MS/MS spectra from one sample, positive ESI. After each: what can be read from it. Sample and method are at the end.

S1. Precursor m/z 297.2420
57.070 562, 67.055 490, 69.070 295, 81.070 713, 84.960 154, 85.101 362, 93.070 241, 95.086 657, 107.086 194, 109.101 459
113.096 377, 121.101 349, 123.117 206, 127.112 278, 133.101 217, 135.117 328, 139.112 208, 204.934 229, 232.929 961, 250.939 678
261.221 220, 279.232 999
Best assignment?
The ion is C18H33O3+. (p = 1.00). Elutes at 4.4 min.
Assigned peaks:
  279.232: C18H31O2+ (loss of H2O)
  261.221: C18H29O+ (loss of 2 H2O)
  139.112: C9H15O+
  135.117: C10H15+
  133.101: C10H13+
  127.112: C8H15O+
  123.117: C9H15+
  121.101: C9H13+
  113.096: C7H13O+
  109.101: C8H13+
  107.086: C8H11+
  95.086: C7H11+
  93.070: C7H9+
  85.101: C6H13+
  81.070: C6H9+
  69.070: C5H9+
  67.055: C5H7+
  57.070: C4H9+

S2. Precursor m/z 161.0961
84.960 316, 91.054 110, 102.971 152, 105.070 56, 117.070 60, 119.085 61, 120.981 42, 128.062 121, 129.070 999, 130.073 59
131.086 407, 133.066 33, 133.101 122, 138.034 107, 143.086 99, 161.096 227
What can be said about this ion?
The ion is C11H13O+. (p = 1.00). Elutes at 4.4 min.
Assigned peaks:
  161.096: C11H13O+ (precursor)
  143.086: C11H11+ (loss of H2O)
  133.101: C10H13+ (loss of CO)
  131.086: C10H11+ (loss of CH2O)
  129.070: C10H9+ (loss of CH4O)
  128.062: C10H8+•
  119.085: C9H11+ (loss of C2H2O)
  117.070: C9H9+ (loss of C2H4O)
  105.070: C8H9+ (loss of C3H4O)
  91.054: C7H7+ (loss of C4H6O)

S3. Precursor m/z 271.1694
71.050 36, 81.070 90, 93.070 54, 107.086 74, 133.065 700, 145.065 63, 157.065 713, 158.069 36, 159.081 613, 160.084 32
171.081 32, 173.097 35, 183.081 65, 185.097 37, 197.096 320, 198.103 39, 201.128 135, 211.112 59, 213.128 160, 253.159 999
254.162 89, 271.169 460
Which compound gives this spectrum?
Putatively Estrone (C18H22O2, [M+H]+): CC12CCC3c4ccc(O)cc4CCC3C1CCC2=O. Elutes at 4.5 min.
Assigned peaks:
  271.169: C18H23O2+ (precursor)
  253.159: C18H21O+ (loss of H2O)
  213.128: C15H17O+ (loss of C3H6O)
  211.112: C15H15O+ (loss of C3H8O)
  201.128: C14H17O+ (loss of C4H6O)
  197.096: C14H13O+ (loss of C4H10O)
  185.097: C13H13O+ (loss of C5H10O)
  183.081: C13H11O+ (loss of C5H12O)
  173.097: C12H13O+ (loss of C6H10O)
  171.081: C12H11O+
  159.081: C11H11O+
  157.065: C11H9O+
  145.065: C10H9O+
  133.065: C9H9O+
  107.086: C8H11+
  93.070: C7H9+
  81.070: C6H9+
  71.050: C4H7O+

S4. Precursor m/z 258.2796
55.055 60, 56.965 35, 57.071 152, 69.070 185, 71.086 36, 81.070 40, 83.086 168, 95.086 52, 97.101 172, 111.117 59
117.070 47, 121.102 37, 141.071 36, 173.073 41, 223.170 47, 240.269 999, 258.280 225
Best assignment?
Likely formula C16H35NO ([M+H]+, ion C16H36NO+). (p = 0.96). Elutes at 4.5 min.
Assigned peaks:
  258.280: C16H36NO+ (precursor)
  240.269: C16H34N+ (loss of H2O)
  111.117: C8H15+
  97.101: C7H13+
  95.086: C7H11+
  83.086: C6H11+
  81.070: C6H9+
  69.070: C5H9+
  57.071: C4H9+
  55.055: C4H7+
Ranked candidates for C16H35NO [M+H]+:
  1-aminohexadecan-2-ol, CCCCCCCCCCCCCCC(O)CN 22%
  CCCCCCCCCCCCC(O)CCCN (in silico) 3%
  none of these 75%

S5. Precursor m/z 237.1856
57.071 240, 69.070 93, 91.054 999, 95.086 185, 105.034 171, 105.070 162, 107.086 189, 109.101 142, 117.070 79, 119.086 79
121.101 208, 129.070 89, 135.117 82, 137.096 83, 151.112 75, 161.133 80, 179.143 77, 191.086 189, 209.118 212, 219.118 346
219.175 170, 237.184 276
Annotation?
Likely formula C15H24O2 ([M+H]+, ion C15H25O2+). (p = 0.92). Elutes at 4.6 min.
Assigned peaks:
  237.184: C15H25O2+ (precursor)
  219.175: C15H23O+ (loss of H2O)
  179.143: C12H19O+ (loss of C3H6O)
  161.133: C12H17+ (loss of C3H8O2)
  151.112: C10H15O+ (loss of C5H10O)
  137.096: C9H13O+
  135.117: C10H15+
  129.070: C10H9+
  121.101: C9H13+
  119.086: C9H11+
  117.070: C9H9+
  109.101: C8H13+
  107.086: C8H11+
  105.070: C8H9+
  105.034: C7H5O+
  95.086: C7H11+
  91.054: C7H7+
  69.070: C5H9+
  57.071: C4H9+

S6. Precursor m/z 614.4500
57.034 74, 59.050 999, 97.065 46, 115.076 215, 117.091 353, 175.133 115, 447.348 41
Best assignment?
Likely formula C30H60O11 ([M+NH4]+, ion C30H64NO11+). Class: Organooxygen compounds. (p = 0.96). Elutes at 4.6 min.
Assigned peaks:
  175.133: C9H19O3+
  117.091: C6H13O2+
  115.076: C6H11O2+
  97.065: C6H9O+
  59.050: C3H7O+
  57.034: C3H5O+
Ranked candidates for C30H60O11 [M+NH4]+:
  CC(O)COC(C)COC(C)COC(C)COC(C)COC(C)COC(C)COC(C)COC(C)COCC1CO1 (in silico) 16%
  CC(CO)OCC(C)OCC(C)OCC(C)OCC(C)OCC(C)OCC(C)OCC(C)OCC(C)OCC1CO1 (in silico) 6%
  none of these 78%

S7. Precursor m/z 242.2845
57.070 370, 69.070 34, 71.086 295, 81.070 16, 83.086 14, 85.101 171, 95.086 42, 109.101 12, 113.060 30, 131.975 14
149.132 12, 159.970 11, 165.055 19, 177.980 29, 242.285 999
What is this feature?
The ion is C16H36N+. Class: Organonitrogen compounds. (p = 1.00). Elutes at 4.7 min.
Assigned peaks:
  242.285: C16H36N+ (precursor)
  85.101: C6H13+
  71.086: C5H11+
  69.070: C5H9+
  57.070: C4H9+

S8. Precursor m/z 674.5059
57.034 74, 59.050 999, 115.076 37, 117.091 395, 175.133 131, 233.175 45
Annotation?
[M+NH4]+ of C33H68O12: PPG (11), CC(O)COC(C)COC(C)COC(C)COC(C)COC(C)COC(C)COC(C)COC(C)COC(C)COC(C)CO. (p = 0.94). Elutes at 4.7 min.
Assigned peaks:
  233.175: C12H25O4+
  175.133: C9H19O3+
  117.091: C6H13O2+
  59.050: C3H7O+
  57.034: C3H5O+
Ranked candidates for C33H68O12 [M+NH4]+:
  PPG (11), CC(O)COC(C)COC(C)COC(C)COC(C)COC(C)COC(C)COC(C)COC(C)COC(C)COC(C)CO 94%
  none of these 6%

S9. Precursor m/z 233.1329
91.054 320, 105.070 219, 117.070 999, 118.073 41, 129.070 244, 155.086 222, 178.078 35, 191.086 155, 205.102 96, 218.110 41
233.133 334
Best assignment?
The ion is C18H17+. (p = 1.00). Elutes at 4.8 min.
Assigned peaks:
  233.133: C18H17+ (precursor)
  205.102: C16H13+ (loss of C2H4)
  191.086: C15H11+ (loss of C3H6)
  155.086: C12H11+ (loss of C6H6)
  129.070: C10H9+
  117.070: C9H9+
  105.070: C8H9+
  91.054: C7H7+

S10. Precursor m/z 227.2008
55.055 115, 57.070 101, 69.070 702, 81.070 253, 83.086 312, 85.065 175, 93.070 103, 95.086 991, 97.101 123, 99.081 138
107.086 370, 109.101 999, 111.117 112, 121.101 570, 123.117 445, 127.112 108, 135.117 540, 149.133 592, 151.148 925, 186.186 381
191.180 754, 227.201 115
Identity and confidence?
The ion is C14H27O2+. (p = 1.00). Elutes at 4.9 min.
Assigned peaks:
  227.201: C14H27O2+ (precursor)
  191.180: C14H23+ (loss of 2 H2O)
  151.148: C11H19+ (loss of C3H8O2)
  149.133: C11H17+ (loss of C3H10O2)
  127.112: C8H15O+
  123.117: C9H15+
  121.101: C9H13+
  111.117: C8H15+
  109.101: C8H13+
  107.086: C8H11+
  99.081: C6H11O+
  97.101: C7H13+
  95.086: C7H11+
  93.070: C7H9+
  85.065: C5H9O+
  83.086: C6H11+
  81.070: C6H9+
  69.070: C5H9+
  57.070: C4H9+
  55.055: C4H7+

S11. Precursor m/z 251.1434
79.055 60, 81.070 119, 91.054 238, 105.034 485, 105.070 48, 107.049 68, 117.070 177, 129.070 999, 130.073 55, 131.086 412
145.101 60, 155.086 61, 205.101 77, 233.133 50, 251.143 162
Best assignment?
The ion is C18H19O+. (p = 0.99). Elutes at 4.9 min.
Assigned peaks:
  251.143: C18H19O+ (precursor)
  233.133: C18H17+ (loss of H2O)
  205.101: C16H13+ (loss of C2H6O)
  155.086: C12H11+ (loss of C6H8O)
  145.101: C11H13+
  131.086: C10H11+
  129.070: C10H9+
  117.070: C9H9+
  107.049: C7H7O+
  105.070: C8H9+
  105.034: C7H5O+
  91.054: C7H7+
  81.070: C6H9+
  79.055: C6H7+

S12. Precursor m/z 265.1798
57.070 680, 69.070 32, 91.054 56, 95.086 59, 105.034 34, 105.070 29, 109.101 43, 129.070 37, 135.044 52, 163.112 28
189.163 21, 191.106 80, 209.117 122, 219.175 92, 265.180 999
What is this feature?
The ion is C16H25O3+. (p = 1.00). Elutes at 4.9 min.
Assigned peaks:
  265.180: C16H25O3+ (precursor)
  219.175: C15H23O+ (loss of CH2O2)
  209.117: C12H17O3+ (loss of C4H8)
  191.106: C12H15O2+ (loss of C4H10O)
  163.112: C11H15O+
  135.044: C8H7O2+
  129.070: C10H9+
  109.101: C8H13+
  105.070: C8H9+
  105.034: C7H5O+
  95.086: C7H11+
  91.054: C7H7+
  69.070: C5H9+
  57.070: C4H9+

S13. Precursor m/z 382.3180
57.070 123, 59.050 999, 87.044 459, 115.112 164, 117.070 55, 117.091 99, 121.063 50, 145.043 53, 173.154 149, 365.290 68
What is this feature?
Likely formula C19H40O6 ([M+NH4]+, ion C19H44NO6+). (p = 0.94). Elutes at 4.9 min.
Assigned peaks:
  365.290: C19H41O6+ (loss of NH3)
  173.154: C10H21O2+
  117.091: C6H13O2+
  117.070: C9H9+
  115.112: C7H15O+
  87.044: C4H7O2+
  59.050: C3H7O+
  57.070: C4H9+
Ranked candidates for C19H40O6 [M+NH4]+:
  5,8,11,14-tetramethyl-4,7,10,13,16-pentaoxaicosan-2-ol, CCCCOCC(C)OCC(C)OCC(C)OCC(C)OCC(C)O 21%
  CCCCOC(C)COC(C)COC(C)COC(C)COC(C)CO 10%
  CC(C)COC(C)COC(C)COC(C)COC(C)COC(C)CO 6%
  none of these 63%

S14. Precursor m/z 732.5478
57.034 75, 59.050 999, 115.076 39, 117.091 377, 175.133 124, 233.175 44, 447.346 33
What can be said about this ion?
[M+NH4]+ of C36H74O13: PPG (12), CC(O)COC(C)COC(C)COC(C)COC(C)COC(C)COC(C)COC(C)COC(C)COC(C)COC(C)COC(C)CO. Class: Organooxygen compounds. (p = 0.95). Elutes at 4.9 min.
Assigned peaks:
  233.175: C12H25O4+
  175.133: C9H19O3+
  117.091: C6H13O2+
  59.050: C3H7O+
  57.034: C3H5O+
Ranked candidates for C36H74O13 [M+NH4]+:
  PPG (12), CC(O)COC(C)COC(C)COC(C)COC(C)COC(C)COC(C)COC(C)COC(C)COC(C)COC(C)COC(C)CO 95%
  none of these 5%

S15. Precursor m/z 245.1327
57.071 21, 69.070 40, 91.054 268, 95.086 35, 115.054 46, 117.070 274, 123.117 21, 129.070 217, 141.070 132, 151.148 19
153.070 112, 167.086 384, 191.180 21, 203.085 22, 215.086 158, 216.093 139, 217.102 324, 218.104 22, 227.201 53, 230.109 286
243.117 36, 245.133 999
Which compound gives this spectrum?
The ion is C19H17+. (p = 1.00). Elutes at 5.0 min.
Assigned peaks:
  245.133: C19H17+ (precursor)
  230.109: C18H14+•
  217.102: C17H13+ (loss of C2H4)
  216.093: C17H12+•
  215.086: C17H11+ (loss of C2H6)
  203.085: C16H11+ (loss of C3H6)
  167.086: C13H11+ (loss of C6H6)
  153.070: C12H9+ (loss of C7H8)
  141.070: C11H9+
  129.070: C10H9+
  117.070: C9H9+
  115.054: C9H7+
  95.086: C7H11+
  91.054: C7H7+
  69.070: C5H9+
  57.071: C4H9+

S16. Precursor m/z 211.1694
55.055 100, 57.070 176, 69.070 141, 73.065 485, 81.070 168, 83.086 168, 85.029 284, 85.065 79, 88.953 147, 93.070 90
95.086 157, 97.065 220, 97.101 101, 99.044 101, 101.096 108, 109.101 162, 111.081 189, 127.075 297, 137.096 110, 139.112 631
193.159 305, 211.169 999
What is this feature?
The ion is C13H23O2+. (p = 1.00). Elutes at 5.0 min.
Assigned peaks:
  211.169: C13H23O2+ (precursor)
  193.159: C13H21O+ (loss of H2O)
  139.112: C9H15O+ (loss of C4H8O)
  137.096: C9H13O+ (loss of C4H10O)
  127.075: C7H11O2+ (loss of C6H12)
  111.081: C7H11O+
  109.101: C8H13+
  101.096: C6H13O+
  99.044: C5H7O2+
  97.101: C7H13+
  97.065: C6H9O+
  95.086: C7H11+
  93.070: C7H9+
  85.065: C5H9O+
  85.029: C4H5O2+
  83.086: C6H11+
  81.070: C6H9+
  73.065: C4H9O+
  69.070: C5H9+
  57.070: C4H9+
  55.055: C4H7+

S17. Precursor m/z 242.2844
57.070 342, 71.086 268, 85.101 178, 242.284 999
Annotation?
The ion is C16H36N+. (p = 1.00). Elutes at 5.0 min.
Assigned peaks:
  242.284: C16H36N+ (precursor)
  85.101: C6H13+
  71.086: C5H11+
  57.070: C4H9+

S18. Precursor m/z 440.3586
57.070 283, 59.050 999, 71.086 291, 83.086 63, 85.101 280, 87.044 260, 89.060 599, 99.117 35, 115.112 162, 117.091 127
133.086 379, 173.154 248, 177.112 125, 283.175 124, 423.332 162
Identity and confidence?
Likely formula C22H46O7 ([M+NH4]+, ion C22H50NO7+). (p = 0.99). Elutes at 5.1 min.
Assigned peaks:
  423.332: C22H47O7+ (loss of NH3)
  283.175: C12H27O7+
  177.112: C8H17O4+
  173.154: C10H21O2+
  133.086: C6H13O3+
  117.091: C6H13O2+
  115.112: C7H15O+
  89.060: C4H9O2+
  87.044: C4H7O2+
  85.101: C6H13+
  83.086: C6H11+
  71.086: C5H11+
  59.050: C3H7O+
  57.070: C4H9+
Ranked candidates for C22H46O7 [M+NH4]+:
  CCCCCCCCCCOCCOCCOCCOCCOCCOCCO 44%
  CC(C)CCCCCCCOCCOCCOCCOCCOCCOCCO 7%
  none of these 49%

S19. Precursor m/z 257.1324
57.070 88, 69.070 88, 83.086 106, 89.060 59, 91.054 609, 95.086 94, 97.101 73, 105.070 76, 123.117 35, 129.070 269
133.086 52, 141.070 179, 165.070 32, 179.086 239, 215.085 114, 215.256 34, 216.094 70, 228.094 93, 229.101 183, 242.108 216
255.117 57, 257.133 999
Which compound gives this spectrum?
The ion is C20H17+. (p = 1.00). Elutes at 5.1 min.
Assigned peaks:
  257.133: C20H17+ (precursor)
  242.108: C19H14+•
  229.101: C18H13+ (loss of C2H4)
  228.094: C18H12+•
  216.094: C17H12+•
  215.085: C17H11+ (loss of C3H6)
  179.086: C14H11+ (loss of C6H6)
  165.070: C13H9+ (loss of C7H8)
  141.070: C11H9+
  129.070: C10H9+
  105.070: C8H9+
  91.054: C7H7+
  69.070: C5H9+
  57.070: C4H9+

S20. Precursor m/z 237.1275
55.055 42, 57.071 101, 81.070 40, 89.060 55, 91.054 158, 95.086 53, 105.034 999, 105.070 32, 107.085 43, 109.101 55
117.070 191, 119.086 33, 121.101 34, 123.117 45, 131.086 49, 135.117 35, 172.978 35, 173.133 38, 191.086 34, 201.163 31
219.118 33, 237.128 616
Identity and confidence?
The ion is C17H17O+. (p = 1.00). Elutes at 5.1 min.
Assigned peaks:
  237.128: C17H17O+ (precursor)
  131.086: C10H11+
  117.070: C9H9+
  107.085: C8H11+
  105.034: C7H5O+
  95.086: C7H11+
  91.054: C7H7+
  57.071: C4H9+
  55.055: C4H7+

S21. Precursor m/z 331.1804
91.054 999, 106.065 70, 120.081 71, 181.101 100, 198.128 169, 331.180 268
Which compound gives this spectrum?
Likely formula C22H22N2O ([M+H]+, ion C22H23N2O+). (p = 0.96). Elutes at 5.1 min.
Assigned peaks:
  331.180: C22H23N2O+ (precursor)
  198.128: C14H16N+
  181.101: C14H13+
  120.081: C8H10N+
  106.065: C7H8N+
  91.054: C7H7+

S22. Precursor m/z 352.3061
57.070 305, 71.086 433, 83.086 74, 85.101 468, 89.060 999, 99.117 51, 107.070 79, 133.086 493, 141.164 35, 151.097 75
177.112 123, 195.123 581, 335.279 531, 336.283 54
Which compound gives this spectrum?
Likely formula C18H38O5 ([M+NH4]+, ion C18H42NO5+). (p = 0.97). Elutes at 5.1 min.
Assigned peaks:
  335.279: C18H39O5+ (loss of NH3)
  195.123: C8H19O5+
  151.097: C6H15O4+
  107.070: C4H11O3+
  99.117: C7H15+
  85.101: C6H13+
  83.086: C6H11+
  71.086: C5H11+
  57.070: C4H9+
Ranked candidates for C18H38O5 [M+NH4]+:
  2-[2-[2-(2-decoxyethoxy)ethoxy]ethoxy]ethanol, CCCCCCCCCCOCCOCCOCCOCCO 37%
  2-[2-[2-[2-(8-methylnonoxy)ethoxy]ethoxy]ethoxy]ethanol, CC(C)CCCCCCCOCCOCCOCCOCCO 5%
  none of these 58%

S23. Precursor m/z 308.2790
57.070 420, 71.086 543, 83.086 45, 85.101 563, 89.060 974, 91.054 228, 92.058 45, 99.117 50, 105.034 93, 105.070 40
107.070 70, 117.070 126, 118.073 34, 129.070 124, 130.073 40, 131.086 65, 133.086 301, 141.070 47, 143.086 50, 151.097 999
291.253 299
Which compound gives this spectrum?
Likely formula C16H34O4 ([M+NH4]+, ion C16H38NO4+). (p = 0.94). Elutes at 5.1 min.
Assigned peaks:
  291.253: C16H35O4+ (loss of NH3)
  151.097: C6H15O4+
  107.070: C4H11O3+
  105.070: C8H9+
  99.117: C7H15+
  91.054: C7H7+
  85.101: C6H13+
  83.086: C6H11+
  71.086: C5H11+
  57.070: C4H9+
Ranked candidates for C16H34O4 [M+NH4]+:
  2-[2-(2-decoxyethoxy)ethoxy]ethanol, CCCCCCCCCCOCCOCCOCCO 49%
  2-[2-[2-(8-methylnonoxy)ethoxy]ethoxy]ethanol, CC(C)CCCCCCCOCCOCCOCCO 14%
  2-[2-[2-(3-methylnonoxy)ethoxy]ethoxy]ethanol, CCCCCCC(C)CCOCCOCCOCCO 6%
  2-[2-[2-(7-methylnonoxy)ethoxy]ethoxy]ethanol, CCC(C)CCCCCCOCCOCCOCCO 4%
  none of these 27%

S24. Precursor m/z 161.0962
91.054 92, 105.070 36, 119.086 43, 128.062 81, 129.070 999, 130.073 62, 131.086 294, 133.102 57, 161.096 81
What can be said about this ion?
The ion is C11H13O+. May be an in-source fragment. (p = 0.97). Elutes at 5.1 min.
Assigned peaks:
  161.096: C11H13O+ (precursor)
  133.102: C10H13+ (loss of CO)
  131.086: C10H11+ (loss of CH2O)
  129.070: C10H9+ (loss of CH4O)
  119.086: C9H11+ (loss of C2H2O)
  91.054: C7H7+ (loss of C4H6O)

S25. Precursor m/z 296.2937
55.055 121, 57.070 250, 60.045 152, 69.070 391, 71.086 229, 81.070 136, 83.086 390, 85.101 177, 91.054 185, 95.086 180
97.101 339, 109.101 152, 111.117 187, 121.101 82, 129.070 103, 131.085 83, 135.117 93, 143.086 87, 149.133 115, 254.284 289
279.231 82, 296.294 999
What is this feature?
The ion is C19H38NO+. (p = 0.98). Elutes at 5.1 min.
Assigned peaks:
  296.294: C19H38NO+ (precursor)
  254.284: C17H36N+ (loss of C2H2O)
  149.133: C11H17+
  135.117: C10H15+
  121.101: C9H13+
  111.117: C8H15+
  109.101: C8H13+
  97.101: C7H13+
  95.086: C7H11+
  91.054: C7H7+
  85.101: C6H13+
  83.086: C6H11+
  81.070: C6H9+
  71.086: C5H11+
  69.070: C5H9+
  60.045: C2H6NO+
  57.070: C4H9+
  55.055: C4H7+

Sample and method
Organism or sample type: Homo sapiens
Acquired on: Q Exactive
This injection: method: C18 positive ESI, Q Exactive; run type: standard; material: standard mix of compounds
Title: Amerindians UrbanizationGradient
